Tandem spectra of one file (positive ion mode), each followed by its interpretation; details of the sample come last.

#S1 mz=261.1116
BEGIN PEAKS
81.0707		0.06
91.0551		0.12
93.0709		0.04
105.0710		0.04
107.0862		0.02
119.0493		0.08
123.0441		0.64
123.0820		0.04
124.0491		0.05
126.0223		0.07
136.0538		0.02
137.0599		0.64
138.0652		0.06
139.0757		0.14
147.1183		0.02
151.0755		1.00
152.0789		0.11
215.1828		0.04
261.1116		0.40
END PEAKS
Ion C15H17O4+, likely [M+H]+ of C15H16O4; structure open. Class: Stilbenes. RT 3.5 min.
Structure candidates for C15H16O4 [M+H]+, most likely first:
4-[2-(3-hydroxy-5-methoxyphenyl)ethyl]benzene-1,2-diol, COc1cc(O)cc(CCc2ccc(O)c(O)c2)c1 0.18
not listed 0.82
Assigned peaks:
81.0707 C6H9+ (loss of C9H8O4)
91.0551 C7H7+ (loss of C8H10O4)
93.0709 C7H9+ (loss of C8H8O4)
119.0493 C8H7O+ (loss of C7H10O3)
123.0441 C7H7O2+ (loss of C8H10O2)
137.0599 C8H9O2+ (loss of C7H8O2)
139.0757 C8H11O2+ (loss of C7H6O2)
151.0755 C9H11O2+ (loss of C6H6O2)
261.1116 C15H17O4+ (precursor)

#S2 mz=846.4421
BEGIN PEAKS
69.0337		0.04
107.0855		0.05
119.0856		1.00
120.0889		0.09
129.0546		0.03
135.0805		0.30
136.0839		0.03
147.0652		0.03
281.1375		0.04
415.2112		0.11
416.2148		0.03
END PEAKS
Unknown. RT 4.9 min.

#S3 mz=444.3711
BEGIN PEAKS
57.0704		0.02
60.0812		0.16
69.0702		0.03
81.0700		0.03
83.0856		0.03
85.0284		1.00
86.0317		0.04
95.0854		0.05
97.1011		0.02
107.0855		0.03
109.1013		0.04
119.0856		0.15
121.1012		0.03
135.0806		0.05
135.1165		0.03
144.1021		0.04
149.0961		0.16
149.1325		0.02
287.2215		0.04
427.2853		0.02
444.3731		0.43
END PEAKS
Ion C25H50NO5+, likely [M+H]+ of C25H49NO5; structure open. Class: Fatty Acyls. RT 4.9 min.
Assigned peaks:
60.0812 C3H10N+
85.0284 C4H5O2+
95.0854 C7H11+
119.0856 C9H11+
135.0806 C9H11O+
144.1021 C7H14NO2+
149.0961 C10H13O+
444.3731 C25H50NO5+ (precursor)

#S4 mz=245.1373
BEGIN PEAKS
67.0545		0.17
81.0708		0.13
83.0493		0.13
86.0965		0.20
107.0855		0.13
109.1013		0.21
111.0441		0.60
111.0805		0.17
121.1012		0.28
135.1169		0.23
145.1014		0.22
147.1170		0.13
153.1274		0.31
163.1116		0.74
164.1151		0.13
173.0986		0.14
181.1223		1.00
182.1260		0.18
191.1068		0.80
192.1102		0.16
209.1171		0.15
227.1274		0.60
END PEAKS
Formula only (level 4): C12H20O5, [M+H]+. RT 3.1 min.
Assigned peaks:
67.0545 C5H7+ (loss of C7H14O5)
81.0708 C6H9+ (loss of C6H12O5)
83.0493 C5H7O+ (loss of C7H14O4)
107.0855 C8H11+ (loss of C4H10O5)
109.1013 C8H13+ (loss of C4H8O5)
111.0441 C6H7O2+ (loss of C6H14O3)
111.0805 C7H11O+ (loss of C5H10O4)
121.1012 C9H13+ (loss of C3H8O5)
135.1169 C10H15+ (loss of C2H6O5)
145.1014 C11H13+ (loss of CH8O5)
147.1170 C11H15+ (loss of CH6O5)
153.1274 C10H17O+ (loss of C2H4O4)
163.1116 C11H15O+ (loss of CH6O4)
181.1223 C11H17O2+ (loss of CH2O2 + H2O)
191.1068 C12H15O2+ (loss of 3 H2O)
209.1171 C12H17O3+ (loss of 2 H2O)
227.1274 C12H19O4+ (loss of H2O)

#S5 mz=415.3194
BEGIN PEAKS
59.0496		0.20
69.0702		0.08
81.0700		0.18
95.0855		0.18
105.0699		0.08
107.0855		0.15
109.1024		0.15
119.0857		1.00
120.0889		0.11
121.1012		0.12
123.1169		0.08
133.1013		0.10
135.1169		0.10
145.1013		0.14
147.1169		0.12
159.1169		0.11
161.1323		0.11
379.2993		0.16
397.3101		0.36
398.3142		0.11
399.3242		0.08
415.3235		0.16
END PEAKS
Level 3: related to the [M+H-H2O]+ ion of Asiatic Acid, CC1CCC2(C(=O)O)CCC3(C)C(=CCC4C5(C)CC(O)C(O)C(C)(CO)C5CCC43C)C2C1C, with -C3H4O (-56.0262 Da). Ion formula C27H43O3+. Treat the relationship as a lead only. RT 5.2 min.
Assigned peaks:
69.0702 C5H9+
81.0700 C6H9+
95.0855 C7H11+
105.0699 C8H9+
107.0855 C8H11+
109.1024 C8H13+
119.0857 C9H11+
121.1012 C9H13+
133.1013 C10H13+
135.1169 C10H15+
145.1013 C11H13+
147.1169 C11H15+
159.1169 C12H15+
161.1323 C12H17+
379.2993 C27H39O+ (loss of 2 H2O)
397.3101 C27H41O2+ (loss of H2O)
415.3235 C27H43O3+ (precursor)

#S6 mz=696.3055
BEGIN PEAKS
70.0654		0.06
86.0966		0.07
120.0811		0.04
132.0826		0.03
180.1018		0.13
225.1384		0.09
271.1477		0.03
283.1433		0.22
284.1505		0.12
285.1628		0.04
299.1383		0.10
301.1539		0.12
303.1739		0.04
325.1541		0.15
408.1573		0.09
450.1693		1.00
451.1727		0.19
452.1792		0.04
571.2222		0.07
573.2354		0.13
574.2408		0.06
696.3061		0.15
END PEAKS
Ion C35H46N5O8S+, likely [M+H]+ of C35H45N5O8S; structure open. Class: Tetrapyrroles and derivatives. RT 3.2 min.
Assigned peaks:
70.0654 C4H8N+
86.0966 C5H12N+
180.1018 C10H14NO2+
696.3061 C35H46N5O8S+ (precursor)

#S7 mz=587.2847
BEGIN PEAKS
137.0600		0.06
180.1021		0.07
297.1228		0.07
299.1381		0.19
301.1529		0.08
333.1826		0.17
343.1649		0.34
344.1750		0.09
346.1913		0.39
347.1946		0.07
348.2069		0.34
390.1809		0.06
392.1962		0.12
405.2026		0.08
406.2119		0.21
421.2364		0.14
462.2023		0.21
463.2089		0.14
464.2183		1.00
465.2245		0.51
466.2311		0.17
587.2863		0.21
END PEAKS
Ion C33H39N4O6+, likely [M+H]+ of C33H38N4O6; structure open. Class: Tetrapyrroles and derivatives. RT 3.7 min.
Structure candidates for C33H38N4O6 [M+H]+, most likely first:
C=CC1=C(C)C(Cc2[nH]c(C=c3[nH]c(=CC4=NC(=O)C(C)C4=CC)c(C)c3CCC(=O)O)c(CCC(=O)O)c2C)NC1=O 0.45
not listed 0.55
Assigned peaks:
137.0600 C8H9O2+
180.1021 C10H14NO2+
297.1228 C17H17N2O3+
299.1381 C17H19N2O3+
343.1649 C19H23N2O4+
344.1750 C22H22N3O+
346.1913 C22H24N3O+
348.2069 C22H26N3O+
390.1809 C23H24N3O3+ (loss of C10H15NO3)
392.1962 C23H26N3O3+ (loss of C10H13NO3)
405.2026 C21H29N2O6+ (loss of C12H10N2)
406.2119 C24H28N3O3+ (loss of C9H11NO3)
462.2023 C26H28N3O5+ (loss of C7H11NO)
463.2089 C28H31O6+ (loss of C5H8N4)
464.2183 C26H30N3O5+ (loss of C7H9NO)
465.2245 C28H33O6+ (loss of C5H6N4)
466.2311 C26H32N3O5+ (loss of C7H7NO)
587.2863 C33H39N4O6+ (precursor)

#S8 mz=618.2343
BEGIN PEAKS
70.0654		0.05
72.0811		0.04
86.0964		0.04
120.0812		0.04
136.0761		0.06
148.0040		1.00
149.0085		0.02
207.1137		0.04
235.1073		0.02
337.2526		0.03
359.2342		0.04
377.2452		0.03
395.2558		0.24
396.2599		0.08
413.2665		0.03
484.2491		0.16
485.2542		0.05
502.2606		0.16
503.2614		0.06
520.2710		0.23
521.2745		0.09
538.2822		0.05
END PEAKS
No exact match. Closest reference: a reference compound, CC(CCC(=O)NCCS(=O)(=O)O)C1CCC2C3CCC4CC(OS(=O)(=O)O)CCC4(C)C3CC(O)C12C ([M+Na]+ 602.2428), shifted by +15.9949 (+O). That gives C26H45NO10S2 ([M+Na]+). The link is tentative. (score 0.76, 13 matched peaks). RT 3.3 min.
Assigned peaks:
520.2710 C26H43NNaO6S+ (loss of H2O4S)
538.2822 C26H45NNaO7S+ (loss of SO3)

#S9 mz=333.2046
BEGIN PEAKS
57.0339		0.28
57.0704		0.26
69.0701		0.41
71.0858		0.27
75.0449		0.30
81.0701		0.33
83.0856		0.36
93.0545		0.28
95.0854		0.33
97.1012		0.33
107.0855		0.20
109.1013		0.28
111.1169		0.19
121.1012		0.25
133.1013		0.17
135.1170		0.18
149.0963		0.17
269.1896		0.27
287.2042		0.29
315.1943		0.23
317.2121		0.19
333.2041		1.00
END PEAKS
The ion is C18H30NaO4+. This ion alone may not settle the call. RT 5.1 min.
Assigned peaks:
57.0339 C3H5O+
57.0704 C4H9+
69.0701 C5H9+
71.0858 C5H11+
75.0449 C3H7O2+
81.0701 C6H9+
83.0856 C6H11+
93.0545 C3H9O3+
95.0854 C7H11+
97.1012 C7H13+
107.0855 C8H11+
109.1013 C8H13+
111.1169 C8H15+
121.1012 C9H13+
133.1013 C10H13+
135.1170 C10H15+ (loss of C8H15NaO4)
149.0963 C10H13O+ (loss of C8H17NaO3)
269.1896 C17H26NaO+ (loss of CH2O2 + H2O)
315.1943 C18H28NaO3+ (loss of H2O)
333.2041 C18H30NaO4+ (precursor)

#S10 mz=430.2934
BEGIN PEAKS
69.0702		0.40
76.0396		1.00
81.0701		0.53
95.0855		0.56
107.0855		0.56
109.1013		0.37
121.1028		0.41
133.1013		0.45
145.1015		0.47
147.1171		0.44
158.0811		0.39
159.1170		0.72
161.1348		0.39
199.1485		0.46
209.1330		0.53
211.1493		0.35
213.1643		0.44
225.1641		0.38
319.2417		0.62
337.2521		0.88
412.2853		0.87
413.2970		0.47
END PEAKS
The ion is C26H40NO4+. Class: Steroids and steroid derivatives. RT 3.5 min.
Assigned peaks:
69.0702 C5H9+
76.0396 C2H6NO2+
81.0701 C6H9+
95.0855 C7H11+
107.0855 C8H11+
109.1013 C8H13+
133.1013 C10H13+
145.1015 C11H13+
147.1171 C11H15+
158.0811 C7H12NO3+
159.1170 C12H15+
199.1485 C15H19+
209.1330 C16H17+
211.1493 C16H19+
213.1643 C16H21+
225.1641 C17H21+
319.2417 C24H31+ (loss of C2H9NO4)
337.2521 C24H33O+ (loss of C2H7NO3)
412.2853 C26H38NO3+ (loss of H2O)

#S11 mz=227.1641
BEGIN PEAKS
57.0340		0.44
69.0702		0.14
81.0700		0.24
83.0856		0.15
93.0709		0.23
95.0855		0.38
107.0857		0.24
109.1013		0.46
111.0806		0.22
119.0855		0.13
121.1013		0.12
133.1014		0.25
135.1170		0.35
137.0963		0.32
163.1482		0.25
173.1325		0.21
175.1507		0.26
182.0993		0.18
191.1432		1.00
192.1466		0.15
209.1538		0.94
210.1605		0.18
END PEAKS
The ion is C13H23O3+. RT 4.2 min.
Assigned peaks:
57.0340 C3H5O+ (loss of C10H18O2)
69.0702 C5H9+ (loss of C8H14O3)
81.0700 C6H9+ (loss of C7H14O3)
83.0856 C6H11+ (loss of C7H12O3)
93.0709 C7H9+ (loss of C6H14O3)
95.0855 C7H11+ (loss of C6H12O3)
107.0857 C8H11+ (loss of C5H12O3)
109.1013 C8H13+ (loss of C5H10O3)
111.0806 C7H11O+ (loss of C6H12O2)
119.0855 C9H11+ (loss of C4H12O3)
121.1013 C9H13+ (loss of C4H10O3)
133.1014 C10H13+ (loss of C3H10O3)
135.1170 C10H15+ (loss of C3H8O3)
137.0963 C9H13O+ (loss of C4H10O2)
163.1482 C12H19+ (loss of CH2O2 + H2O)
173.1325 C13H17+ (loss of 3 H2O)
191.1432 C13H19O+ (loss of 2 H2O)
209.1538 C13H21O2+ (loss of H2O)

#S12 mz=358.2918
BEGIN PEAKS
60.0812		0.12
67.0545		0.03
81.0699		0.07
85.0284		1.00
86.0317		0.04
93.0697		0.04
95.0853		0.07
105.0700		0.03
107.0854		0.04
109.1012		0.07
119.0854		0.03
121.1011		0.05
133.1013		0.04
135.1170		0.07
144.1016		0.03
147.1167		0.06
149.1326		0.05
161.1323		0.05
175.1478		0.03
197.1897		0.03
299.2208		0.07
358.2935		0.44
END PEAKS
The ion is C20H40NO4+. Class: Fatty Acyls. RT 4.9 min.
Assigned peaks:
60.0812 C3H10N+
81.0699 C6H9+
85.0284 C4H5O2+
95.0853 C7H11+
109.1012 C8H13+
121.1011 C9H13+
133.1013 C10H13+
135.1170 C10H15+
147.1167 C11H15+
149.1326 C11H17+
161.1323 C12H17+ (loss of C8H23NO4)
299.2208 C17H31O4+ (loss of C3H9N)
358.2935 C20H40NO4+ (precursor)

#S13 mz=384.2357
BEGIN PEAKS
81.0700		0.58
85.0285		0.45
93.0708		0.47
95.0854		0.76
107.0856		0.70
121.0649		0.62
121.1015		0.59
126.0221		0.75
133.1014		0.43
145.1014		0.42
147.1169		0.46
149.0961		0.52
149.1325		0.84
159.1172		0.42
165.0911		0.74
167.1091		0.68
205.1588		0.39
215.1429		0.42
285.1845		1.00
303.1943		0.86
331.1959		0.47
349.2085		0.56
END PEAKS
Lipid: CAR 13:3;O2 (C20H33NO6, [M+H]+). RT 3.6 min.
Assigned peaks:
81.0700 C6H9+
85.0285 C4H5O2+
93.0708 C7H9+
95.0854 C7H11+
107.0856 C8H11+
121.0649 C8H9O+
121.1015 C9H13+
133.1014 C10H13+
145.1014 C11H13+
147.1169 C11H15+
149.0961 C10H13O+
149.1325 C11H17+
159.1172 C12H15+
165.0911 C10H13O2+
205.1588 C14H21O+ (loss of C6H13NO5)
285.1845 C19H25O2+ (loss of CH9NO4)
303.1943 C19H27O3+ (loss of CH7NO3)

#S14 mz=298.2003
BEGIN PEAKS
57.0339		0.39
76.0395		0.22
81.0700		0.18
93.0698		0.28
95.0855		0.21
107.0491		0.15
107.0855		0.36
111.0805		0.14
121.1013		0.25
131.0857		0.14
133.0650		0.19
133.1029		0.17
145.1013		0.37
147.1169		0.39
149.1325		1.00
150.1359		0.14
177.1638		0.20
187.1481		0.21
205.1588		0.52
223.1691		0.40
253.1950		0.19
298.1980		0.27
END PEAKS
The ion is C16H28NO4+. RT 3.8 min.
Assigned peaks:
57.0339 C3H5O+
76.0395 C2H6NO2+
81.0700 C6H9+
93.0698 C7H9+
95.0855 C7H11+
107.0491 C7H7O+ (loss of C9H21NO3)
107.0855 C8H11+ (loss of C8H17NO4)
111.0805 C7H11O+ (loss of C9H17NO3)
121.1013 C9H13+ (loss of C7H15NO4)
131.0857 C10H11+ (loss of C6H17NO4)
133.0650 C9H9O+ (loss of C7H19NO3)
145.1013 C11H13+ (loss of C5H15NO4)
147.1169 C11H15+ (loss of C5H13NO4)
149.1325 C11H17+ (loss of C5H11NO4)
177.1638 C13H21+ (loss of C3H7NO4)
187.1481 C14H19+ (loss of C2H9NO4)
205.1588 C14H21O+ (loss of C2H7NO3)
223.1691 C14H23O2+ (loss of C2H5NO2)
298.1980 C16H28NO4+ (precursor)

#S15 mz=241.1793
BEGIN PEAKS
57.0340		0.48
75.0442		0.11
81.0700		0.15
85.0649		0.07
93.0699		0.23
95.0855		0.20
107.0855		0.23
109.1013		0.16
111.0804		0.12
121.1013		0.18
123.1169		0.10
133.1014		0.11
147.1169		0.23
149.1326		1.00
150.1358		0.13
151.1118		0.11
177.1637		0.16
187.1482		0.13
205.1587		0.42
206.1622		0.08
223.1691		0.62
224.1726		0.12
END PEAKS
Ion C14H25O3+, likely [M+H]+ of C14H24O3; structure open. RT 4.5 min.
Assigned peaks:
57.0340 C3H5O+ (loss of C11H20O2)
75.0442 C3H7O2+ (loss of C11H18O)
81.0700 C6H9+ (loss of C8H16O3)
85.0649 C5H9O+ (loss of C9H16O2)
93.0699 C7H9+ (loss of C7H16O3)
95.0855 C7H11+ (loss of C7H14O3)
107.0855 C8H11+ (loss of C6H14O3)
109.1013 C8H13+ (loss of C6H12O3)
111.0804 C7H11O+ (loss of C7H14O2)
121.1013 C9H13+ (loss of C5H12O3)
123.1169 C9H15+ (loss of C5H10O3)
147.1169 C11H15+ (loss of C3H10O3)
149.1326 C11H17+ (loss of C3H8O3)
151.1118 C10H15O+ (loss of C4H10O2)
177.1637 C13H21+ (loss of CH2O2 + H2O)
187.1482 C14H19+ (loss of 3 H2O)
205.1587 C14H21O+ (loss of 2 H2O)
223.1691 C14H23O2+ (loss of H2O)

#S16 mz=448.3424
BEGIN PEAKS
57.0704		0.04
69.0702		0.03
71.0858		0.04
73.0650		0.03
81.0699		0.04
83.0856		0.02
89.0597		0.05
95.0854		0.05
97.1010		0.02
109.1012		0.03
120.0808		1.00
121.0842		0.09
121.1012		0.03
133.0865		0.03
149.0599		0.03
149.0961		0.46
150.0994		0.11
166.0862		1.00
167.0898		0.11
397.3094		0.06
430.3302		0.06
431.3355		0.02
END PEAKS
The ion is C27H46NO4+. Class: Carboxylic acids and derivatives. RT 5.5 min.
Assigned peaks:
81.0699 C6H9+
95.0854 C7H11+
120.0808 C8H10N+
149.0961 C10H13O+
166.0862 C9H12NO2+
430.3302 C27H44NO3+ (loss of H2O)

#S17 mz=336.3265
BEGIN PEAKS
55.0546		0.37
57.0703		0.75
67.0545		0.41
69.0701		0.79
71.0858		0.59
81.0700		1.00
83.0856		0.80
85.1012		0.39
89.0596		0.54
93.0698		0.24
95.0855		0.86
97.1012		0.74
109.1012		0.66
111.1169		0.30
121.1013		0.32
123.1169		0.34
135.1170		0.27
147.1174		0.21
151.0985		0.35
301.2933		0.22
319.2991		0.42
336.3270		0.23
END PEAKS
The ion is C22H42NO+. RT 5.6 min.
Assigned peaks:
55.0546 C4H7+
57.0703 C4H9+
67.0545 C5H7+
69.0701 C5H9+
71.0858 C5H11+
81.0700 C6H9+
83.0856 C6H11+
85.1012 C6H13+
93.0698 C7H9+
95.0855 C7H11+
97.1012 C7H13+
109.1012 C8H13+
111.1169 C8H15+
121.1013 C9H13+
123.1169 C9H15+
135.1170 C10H15+
147.1174 C11H15+ (loss of C11H27NO)
319.2991 C22H39O+ (loss of NH3)
336.3270 C22H42NO+ (precursor)

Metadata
Source: Mus musculus
MS platform: Q-Exactive
Study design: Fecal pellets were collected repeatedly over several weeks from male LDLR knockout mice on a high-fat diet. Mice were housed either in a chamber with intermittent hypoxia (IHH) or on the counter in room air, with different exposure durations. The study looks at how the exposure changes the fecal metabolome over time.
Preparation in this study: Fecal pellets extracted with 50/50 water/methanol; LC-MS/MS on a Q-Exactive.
Dose: 4 weeks
Time: collection 5
Material: feces
Latitude and longitude as deposited: 32.84 N, 117.26 W
Genotype: LDLR knockout
Cage: 12
Setting: On counter
Medium: high-fat diet
Treatment: room air control
Extract: 50/50 water/methanol
Dataset: Mouse Fecal Metabolites
MassIVE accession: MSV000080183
